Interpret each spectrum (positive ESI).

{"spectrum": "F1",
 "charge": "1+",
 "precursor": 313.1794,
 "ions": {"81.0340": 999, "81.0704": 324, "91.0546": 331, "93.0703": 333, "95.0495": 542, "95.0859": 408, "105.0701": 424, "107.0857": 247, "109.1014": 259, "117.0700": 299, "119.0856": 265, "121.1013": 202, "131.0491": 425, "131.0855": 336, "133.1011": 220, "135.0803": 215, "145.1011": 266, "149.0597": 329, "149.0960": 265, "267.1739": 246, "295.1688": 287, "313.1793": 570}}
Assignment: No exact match. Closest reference: 1-Naphthalenecarboxylic acid, 5-[2-(3-furanyl)ethyl]decahydro-1,4a-dimethyl-6-methylene-, (1S,4aS,5R)-, C=C1CCC2C(C)(C(=O)O)CCCC2(C)C1CCc1ccoc1 ([M+H]+ 317.2111), shifted by -4.0313 (-H4). 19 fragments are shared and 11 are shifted. Likely C20H24O3, observed as [M+H]+. The link is tentative. Observed at 296 s.
Assigned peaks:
m/z 313.1793 C20H25O3+ (precursor)
m/z 295.1688 C20H23O2+ loss of H2O
m/z 267.1739 C19H23O+ loss of CH2O2
m/z 149.0960 C10H13O+ loss of C10H12O2
m/z 145.1011 C11H13+ loss of C9H12O3
m/z 135.0803 C9H11O+ loss of C11H14O2
m/z 131.0855 C10H11+ loss of C10H14O3
m/z 131.0491 C9H7O+ loss of C11H18O2
m/z 121.1013 C9H13+ loss of C11H12O3
m/z 119.0856 C9H11+ loss of C11H14O3
m/z 117.0700 C9H9+ loss of C11H16O3
m/z 109.1014 C8H13+
m/z 107.0857 C8H11+
m/z 105.0701 C8H9+
m/z 95.0859 C7H11+
m/z 95.0495 C6H7O+
m/z 93.0703 C7H9+
m/z 91.0546 C7H7+
m/z 81.0704 C6H9+
m/z 81.0340 C5H5O+

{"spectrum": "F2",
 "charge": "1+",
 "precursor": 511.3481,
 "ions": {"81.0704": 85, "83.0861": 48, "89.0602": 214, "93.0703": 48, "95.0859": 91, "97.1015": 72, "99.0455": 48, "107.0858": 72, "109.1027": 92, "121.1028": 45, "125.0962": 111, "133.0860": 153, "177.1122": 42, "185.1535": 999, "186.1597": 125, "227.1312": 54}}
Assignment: Likely formula C25H50O10 ([M+H]+, ion C25H51O10+). Class: Fatty Acyls. Observed at 297 s.
Assigned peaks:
m/z 185.1535 C11H21O2+
m/z 177.1122 C8H17O4+
m/z 125.0962 C8H13O+
m/z 107.0858 C8H11+
m/z 97.1015 C7H13+
m/z 95.0859 C7H11+
m/z 93.0703 C7H9+
m/z 89.0602 C4H9O2+
m/z 83.0861 C6H11+
m/z 81.0704 C6H9+
Ranked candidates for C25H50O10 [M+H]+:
CCCCCCCCC(=O)OCCOCCOCCOCCOCCOCCOCCOCCO (48%)
none of these (52%)

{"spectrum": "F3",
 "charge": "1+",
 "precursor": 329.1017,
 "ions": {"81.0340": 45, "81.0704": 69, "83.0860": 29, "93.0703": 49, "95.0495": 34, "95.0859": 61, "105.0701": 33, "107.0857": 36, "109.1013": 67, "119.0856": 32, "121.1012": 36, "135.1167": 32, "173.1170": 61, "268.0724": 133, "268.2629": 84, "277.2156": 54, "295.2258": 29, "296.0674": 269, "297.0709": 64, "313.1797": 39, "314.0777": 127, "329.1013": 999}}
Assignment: Likely formula C18H16O6 ([M+H]+, ion C18H17O6+). Observed at 298 s.
Assigned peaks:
m/z 329.1013 C18H17O6+ (precursor)
m/z 314.0777 C17H14O6+•
m/z 296.0674 C17H12O5+•
m/z 268.0724 C16H12O4+•
m/z 119.0856 C9H11+
m/z 107.0857 C8H11+
m/z 105.0701 C8H9+
m/z 95.0859 C7H11+
m/z 95.0495 C6H7O+
m/z 93.0703 C7H9+
m/z 83.0860 C6H11+
m/z 81.0704 C6H9+
m/z 81.0340 C5H5O+

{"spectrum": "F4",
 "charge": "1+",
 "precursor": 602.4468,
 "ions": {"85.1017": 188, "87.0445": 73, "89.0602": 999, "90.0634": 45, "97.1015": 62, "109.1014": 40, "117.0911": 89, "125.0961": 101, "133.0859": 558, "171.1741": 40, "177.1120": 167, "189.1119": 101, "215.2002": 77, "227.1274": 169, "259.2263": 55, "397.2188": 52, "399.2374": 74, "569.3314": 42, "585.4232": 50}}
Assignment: Likely formula C29H60O11 ([M+NH4]+, ion C29H64NO11+). Class: Organooxygen compounds. Observed at 303 s.
Assigned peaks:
m/z 585.4232 C29H61O11+ loss of NH3
m/z 259.2263 C15H31O3+
m/z 227.1274 C12H19O4+
m/z 215.2002 C13H27O2+
m/z 189.1119 C9H17O4+
m/z 177.1120 C8H17O4+
m/z 171.1741 C11H23O+
m/z 125.0961 C8H13O+
m/z 117.0911 C6H13O2+
m/z 109.1014 C8H13+
m/z 97.1015 C7H13+
m/z 89.0602 C4H9O2+
m/z 87.0445 C4H7O2+
m/z 85.1017 C6H13+
Ranked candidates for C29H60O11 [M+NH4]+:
CCCCCCCCCOCCOCCOCCOCCOCCOCCOCCOCCOCCOCCO (49%)
none of these (51%)

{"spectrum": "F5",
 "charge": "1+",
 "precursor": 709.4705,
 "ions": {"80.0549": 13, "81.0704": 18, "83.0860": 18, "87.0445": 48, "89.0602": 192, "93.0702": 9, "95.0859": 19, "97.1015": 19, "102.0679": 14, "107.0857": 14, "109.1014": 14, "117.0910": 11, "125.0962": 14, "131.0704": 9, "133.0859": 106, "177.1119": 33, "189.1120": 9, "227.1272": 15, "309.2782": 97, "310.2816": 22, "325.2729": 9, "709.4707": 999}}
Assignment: Likely formula C34H70O13 ([M+Na]+, ion C34H70NaO13+). Class: Organooxygen compounds. This ion alone may not settle the call. Observed at 313 s.
Assigned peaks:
m/z 709.4707 C34H70NaO13+ (precursor)
m/z 227.1272 C12H19O4+
m/z 189.1120 C9H17O4+
m/z 177.1119 C8H17O4+
m/z 131.0704 C6H11O3+
m/z 125.0962 C8H13O+
m/z 117.0910 C6H13O2+
m/z 109.1014 C8H13+
m/z 107.0857 C8H11+
m/z 97.1015 C7H13+
m/z 95.0859 C7H11+
m/z 93.0702 C7H9+
m/z 89.0602 C4H9O2+
m/z 87.0445 C4H7O2+
m/z 83.0860 C6H11+
m/z 81.0704 C6H9+

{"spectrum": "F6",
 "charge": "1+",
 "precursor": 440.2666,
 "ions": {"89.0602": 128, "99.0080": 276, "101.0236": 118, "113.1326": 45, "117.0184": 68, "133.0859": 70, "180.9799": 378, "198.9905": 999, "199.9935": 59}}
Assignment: Likely formula C20H38O7S ([M+NH4]+, ion C20H42NO7S+). Class: Fatty Acyls. Observed at 321 s.
Assigned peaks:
m/z 198.9905 C4H7O7S+
m/z 180.9799 C4H5O6S+
m/z 117.0184 C4H5O4+
m/z 113.1326 C8H17+
m/z 101.0236 C4H5O3+
m/z 99.0080 C4H3O3+
m/z 89.0602 C4H9O2+
Ranked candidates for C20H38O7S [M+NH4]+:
Docusate, CCCCC(CC)COC(=O)CC(C(=O)OCC(CC)CCCC)S(=O)(=O)O (7%)
4-(5,8-diethyldodecan-6-yloxy)-4-oxo-3-sulfobutanoic acid, CCCCC(CC)CC(OC(=O)C(CC(=O)O)S(=O)(=O)O)C(CC)CCCC (3%)
CCCCCC(C)(C)OC(=O)CC(C(=O)OC(C)(C)CCCCC)S(=O)(=O)O (3%)
none of these (87%)

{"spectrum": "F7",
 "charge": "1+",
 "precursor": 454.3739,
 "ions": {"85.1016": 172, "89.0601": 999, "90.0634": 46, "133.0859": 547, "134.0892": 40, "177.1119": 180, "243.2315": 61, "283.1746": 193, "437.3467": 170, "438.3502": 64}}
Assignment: Likely formula C23H48O7 ([M+NH4]+, ion C23H52NO7+). Class: Organooxygen compounds. Observed at 324 s.
Assigned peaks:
m/z 437.3467 C23H49O7+ loss of NH3
m/z 283.1746 C12H27O7+ loss of C11H25N
m/z 243.2315 C15H31O2+
m/z 177.1119 C8H17O4+
m/z 89.0601 C4H9O2+
m/z 85.1016 C6H13+
Ranked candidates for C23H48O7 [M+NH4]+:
CCCCCCCCCCCOCCOCCOCCOCCOCCOCCO (13%)
CCCCCCCCCC(C)OCCOCCOCCOCCOCCOCCO (in silico) (11%)
CCCCCCC(CCCC)OCCOCCOCCOCCOCCOCCO (3%)
CCCCCCCCC(CC)OCCOCCOCCOCCOCCOCCO (in silico) (3%)
none of these (70%)

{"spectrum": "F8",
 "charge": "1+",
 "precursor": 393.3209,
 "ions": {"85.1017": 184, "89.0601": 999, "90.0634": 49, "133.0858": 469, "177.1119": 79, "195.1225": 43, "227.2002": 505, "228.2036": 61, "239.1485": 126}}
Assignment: Likely formula C21H44O6 ([M+H]+, ion C21H45O6+). Class: Organooxygen compounds. Observed at 325 s.
Assigned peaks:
m/z 239.1485 C10H23O6+ loss of C11H22
m/z 195.1225 C8H19O5+ loss of C13H26O
m/z 85.1017 C6H13+
Ranked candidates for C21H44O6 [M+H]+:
2-[2-[2-[2-(2-undecoxyethoxy)ethoxy]ethoxy]ethoxy]ethanol, CCCCCCCCCCCOCCOCCOCCOCCOCCO (48%)
CCCCCCCC(C)CCOCCOCCOCCOCCOCCO (7%)
CCCCCCCCC(C)COCCOCCOCCOCCOCCO (5%)
CCC(C)CCCCCCCOCCOCCOCCOCCOCCO (3%)
none of these (37%)

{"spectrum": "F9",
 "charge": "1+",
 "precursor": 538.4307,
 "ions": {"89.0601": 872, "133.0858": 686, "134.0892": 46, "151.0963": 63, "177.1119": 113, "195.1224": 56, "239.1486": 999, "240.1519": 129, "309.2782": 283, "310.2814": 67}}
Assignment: Likely formula C28H56O8 ([M+NH4]+, ion C28H60NO8+). Observed at 327 s.
Assigned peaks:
m/z 239.1486 C10H23O6+
m/z 195.1224 C8H19O5+
m/z 151.0963 C6H15O4+

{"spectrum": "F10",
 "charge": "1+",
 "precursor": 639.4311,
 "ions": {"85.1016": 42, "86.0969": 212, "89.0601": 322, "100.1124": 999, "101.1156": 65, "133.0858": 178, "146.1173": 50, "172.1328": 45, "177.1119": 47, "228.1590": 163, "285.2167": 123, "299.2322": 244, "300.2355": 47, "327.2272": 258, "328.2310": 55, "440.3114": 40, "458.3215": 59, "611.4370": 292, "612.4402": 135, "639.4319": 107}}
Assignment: Likely formula C33H58N4O8 ([M+H]+, ion C33H59N4O8+). Class: Peptidomimetics. Observed at 337 s.
Assigned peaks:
m/z 639.4319 C33H59N4O8+ (precursor)
m/z 611.4370 C32H59N4O7+ loss of CO
m/z 458.3215 C23H44N3O6+ loss of C10H15NO2
m/z 440.3114 C23H42N3O5+ loss of C10H17NO3
m/z 327.2272 C17H31N2O4+
m/z 299.2322 C16H31N2O3+
m/z 285.2167 C15H29N2O3+
m/z 228.1590 C12H22NO3+
m/z 172.1328 C9H18NO2+
m/z 146.1173 C7H16NO2+
m/z 100.1124 C6H14N+
m/z 86.0969 C5H12N+
m/z 85.1016 C6H13+
Ranked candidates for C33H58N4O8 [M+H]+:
Sporidesmolide-I, CC(C)CC1N=C(O)C(C(C)C)N=C(O)C(C(C)C)OC(=O)C(CC(C)C)N(C)C(=O)C(C(C)C)N=C(O)C(C(C)C)OC1=O (22%)
CC(C)CC1NC(=O)C(C(C)C)NC(=O)CC(C)COC(=O)C(CC(C)C)N(C)C(=O)C(C(C)C)NC(=O)C(C(C)C)OC1=O (20%)
none of these (58%)

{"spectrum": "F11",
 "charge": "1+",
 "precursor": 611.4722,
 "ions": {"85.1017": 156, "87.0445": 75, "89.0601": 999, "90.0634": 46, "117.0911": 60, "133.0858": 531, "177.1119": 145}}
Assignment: Likely formula C32H66O10 ([M+H]+, ion C32H67O10+). Class: Organooxygen compounds. Observed at 345 s.
Assigned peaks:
m/z 177.1119 C8H17O4+
m/z 117.0911 C6H13O2+
m/z 89.0601 C4H9O2+
m/z 87.0445 C4H7O2+
m/z 85.1017 C6H13+
Ranked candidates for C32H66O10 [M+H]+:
CCCCCCCCCCCCCCOCCOCCOCCOCCOCCOCCOCCOCCOCCO (28%)
none of these (72%)

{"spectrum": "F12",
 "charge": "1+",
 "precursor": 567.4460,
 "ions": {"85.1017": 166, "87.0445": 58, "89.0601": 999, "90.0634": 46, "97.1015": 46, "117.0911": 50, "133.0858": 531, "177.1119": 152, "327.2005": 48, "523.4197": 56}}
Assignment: Likely formula C30H62O9 ([M+H]+, ion C30H63O9+). Class: Organooxygen compounds. Observed at 346 s.
Assigned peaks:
m/z 523.4197 C28H59O8+ loss of C2H4O
m/z 327.2005 C14H31O8+
m/z 177.1119 C8H17O4+
m/z 117.0911 C6H13O2+
m/z 97.1015 C7H13+
m/z 89.0601 C4H9O2+
m/z 87.0445 C4H7O2+
m/z 85.1017 C6H13+
Ranked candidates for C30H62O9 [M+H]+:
CCCCCCCCCCCCCCOCCOCCOCCOCCOCCOCCOCCOCCO (49%)
none of these (51%)

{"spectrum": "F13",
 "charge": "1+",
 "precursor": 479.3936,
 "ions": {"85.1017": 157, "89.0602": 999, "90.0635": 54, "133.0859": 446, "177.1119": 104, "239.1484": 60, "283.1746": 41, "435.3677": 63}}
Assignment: Likely formula C26H54O7 ([M+H]+, ion C26H55O7+). Class: Organooxygen compounds. Observed at 347 s.
Assigned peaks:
m/z 435.3677 C24H51O6+ loss of C2H4O
m/z 283.1746 C12H27O7+ loss of C14H28
m/z 239.1484 C10H23O6+
m/z 85.1017 C6H13+
Ranked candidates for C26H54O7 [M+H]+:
3,6,9,12,15,18-Hexaoxadotriacontan-1-ol, CCCCCCCCCCCCCCOCCOCCOCCOCCOCCOCCO (29%)
CCCCCCCCCCCCC(C)OCCOCCOCCOCCOCCOCCO (in silico) (5%)
none of these (66%)

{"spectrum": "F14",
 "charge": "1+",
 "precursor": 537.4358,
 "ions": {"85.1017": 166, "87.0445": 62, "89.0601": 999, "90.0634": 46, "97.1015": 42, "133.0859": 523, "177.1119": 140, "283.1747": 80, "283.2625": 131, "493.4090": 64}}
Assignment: Likely formula C29H60O8 ([M+H]+, ion C29H61O8+). Class: Organooxygen compounds. Observed at 352 s.
Assigned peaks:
m/z 493.4090 C27H57O7+ loss of C2H4O
m/z 283.2625 C18H35O2+
m/z 283.1747 C12H27O7+
m/z 97.1015 C7H13+
m/z 87.0445 C4H7O2+
m/z 85.1017 C6H13+
Ranked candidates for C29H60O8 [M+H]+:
CCCCCCCCCCCCCCCOCCOCCOCCOCCOCCOCCOCCO (37%)
CC(C)CCCC(C)CCCC(C)CCOCCOCCOCCOCCOCCOCCOCCO (3%)
none of these (60%)

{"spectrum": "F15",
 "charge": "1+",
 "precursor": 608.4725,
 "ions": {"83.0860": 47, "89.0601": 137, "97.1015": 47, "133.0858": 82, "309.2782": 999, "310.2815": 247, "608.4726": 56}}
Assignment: Likely formula C32H62O9 ([M+NH4]+, ion C32H66NO9+). Class: Fatty Acyls. Observed at 357 s.
Assigned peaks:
m/z 608.4726 C32H66NO9+ (precursor)
m/z 309.2782 C20H37O2+
m/z 97.1015 C7H13+
m/z 83.0860 C6H11+
Ranked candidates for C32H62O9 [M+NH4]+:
CCCCCCCCC=CCCCCCCCC(=O)OCCOCCOCCOCCOCCOCCOCCO (in silico) (17%)
none of these (83%)

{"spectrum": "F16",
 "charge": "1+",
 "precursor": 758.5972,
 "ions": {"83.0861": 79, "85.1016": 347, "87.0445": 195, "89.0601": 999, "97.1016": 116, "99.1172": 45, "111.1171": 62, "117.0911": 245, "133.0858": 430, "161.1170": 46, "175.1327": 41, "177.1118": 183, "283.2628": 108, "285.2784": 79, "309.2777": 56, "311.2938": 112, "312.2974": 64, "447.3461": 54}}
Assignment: Likely formula C39H80O12 ([M+NH4]+, ion C39H84NO12+). Class: Organooxygen compounds. Observed at 359 s.
Assigned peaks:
m/z 311.2938 C20H39O2+
m/z 309.2777 C20H37O2+
m/z 285.2784 C18H37O2+
m/z 283.2628 C18H35O2+
m/z 177.1118 C8H17O4+
m/z 175.1327 C9H19O3+
m/z 161.1170 C8H17O3+
m/z 117.0911 C6H13O2+
m/z 111.1171 C8H15+
m/z 99.1172 C7H15+
m/z 97.1016 C7H13+
m/z 89.0601 C4H9O2+
m/z 87.0445 C4H7O2+
m/z 85.1016 C6H13+
m/z 83.0861 C6H11+
Ranked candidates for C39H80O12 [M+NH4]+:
CCCCCCCCCCCCOCC(C)OCC(C)OCC(C)OCC(C)OCC(C)OCCOCCOCCOCCOCCOCCO (8%)
CCCCCCCCCCCCCCCCCOCCOCCOCCOCCOCCOCCOCCOCCOCCOCCOCCO (4%)
none of these (88%)

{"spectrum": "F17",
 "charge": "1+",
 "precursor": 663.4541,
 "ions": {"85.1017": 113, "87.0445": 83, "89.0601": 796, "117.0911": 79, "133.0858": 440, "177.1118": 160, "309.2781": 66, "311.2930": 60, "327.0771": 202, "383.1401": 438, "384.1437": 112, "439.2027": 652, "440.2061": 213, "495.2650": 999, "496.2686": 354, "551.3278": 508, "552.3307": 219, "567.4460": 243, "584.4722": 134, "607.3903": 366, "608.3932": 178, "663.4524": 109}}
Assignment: Likely formula C42H63O4P ([M+H]+, ion C42H64O4P+). Observed at 369 s.
Assigned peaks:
m/z 663.4524 C42H64O4P+ (precursor)
m/z 607.3903 C38H56O4P+ loss of C4H8
m/z 551.3278 C34H48O4P+ loss of C8H16
m/z 495.2650 C30H40O4P+ loss of C12H24
m/z 439.2027 C26H32O4P+
m/z 383.1401 C22H24O4P+
m/z 327.0771 C18H16O4P+
m/z 85.1017 C6H13+
Ranked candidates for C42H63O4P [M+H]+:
Tris(2,4-di-tert-butylphenyl)phosphate, CC(C)(C)c1ccc(OP(=O)(Oc2ccc(C(C)(C)C)cc2C(C)(C)C)Oc2ccc(C(C)(C)C)cc2C(C)(C)C)c(C(C)(C)C)c1 (23%)
tris(3,5-ditert-butylphenyl) phosphate, CC(C)(C)c1cc(OP(=O)(Oc2cc(C(C)(C)C)cc(C(C)(C)C)c2)Oc2cc(C(C)(C)C)cc(C(C)(C)C)c2)cc(C(C)(C)C)c1 (5%)
tris(2,5-ditert-butylphenyl) phosphate, CC(C)(C)c1ccc(C(C)(C)C)c(OP(=O)(Oc2cc(C(C)(C)C)ccc2C(C)(C)C)Oc2cc(C(C)(C)C)ccc2C(C)(C)C)c1 (5%)
tris(3,4-ditert-butylphenyl) phosphate, CC(C)(C)c1ccc(OP(=O)(Oc2ccc(C(C)(C)C)c(C(C)(C)C)c2)Oc2ccc(C(C)(C)C)c(C(C)(C)C)c2)cc1C(C)(C)C (4%)
none of these (63%)

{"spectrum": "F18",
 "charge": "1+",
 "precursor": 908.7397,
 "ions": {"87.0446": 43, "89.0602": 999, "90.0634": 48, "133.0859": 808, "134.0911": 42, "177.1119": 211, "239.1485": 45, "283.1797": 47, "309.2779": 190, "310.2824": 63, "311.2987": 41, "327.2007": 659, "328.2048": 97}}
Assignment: Unassigned. Observed at 435 s.

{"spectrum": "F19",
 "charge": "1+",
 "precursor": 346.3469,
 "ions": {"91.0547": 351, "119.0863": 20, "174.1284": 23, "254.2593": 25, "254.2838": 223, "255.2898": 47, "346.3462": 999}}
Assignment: Ion formula C24H44N+; adduct and structure open. Class: Benzene and substituted derivatives. Observed at 451 s.
Assigned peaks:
m/z 346.3462 C24H44N+ (precursor)
m/z 254.2838 C17H36N+ loss of C7H8
m/z 119.0863 C9H11+
m/z 91.0547 C7H7+
Ranked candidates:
benzyl-dimethyl-pentadecylazanium, CCCCCCCCCCCCCCC[N+](C)(C)Cc1ccccc1 as [M]+ (39%)
N-benzylheptadecan-1-amine, CCCCCCCCCCCCCCCCCNCc1ccccc1 as [M+H]+ (10%)
N-benzyl-N-methylhexadecan-1-amine, CCCCCCCCCCCCCCCCN(C)Cc1ccccc1 as [M+H]+ (3%)
none of these (48%)

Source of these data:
Listed for the study as a whole: Homo sapiens, environmental samples
MS platform: Orbitrap (Q-Exactive)
Preparation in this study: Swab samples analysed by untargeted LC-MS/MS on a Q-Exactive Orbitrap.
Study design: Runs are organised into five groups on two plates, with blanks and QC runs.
This injection: material: swab
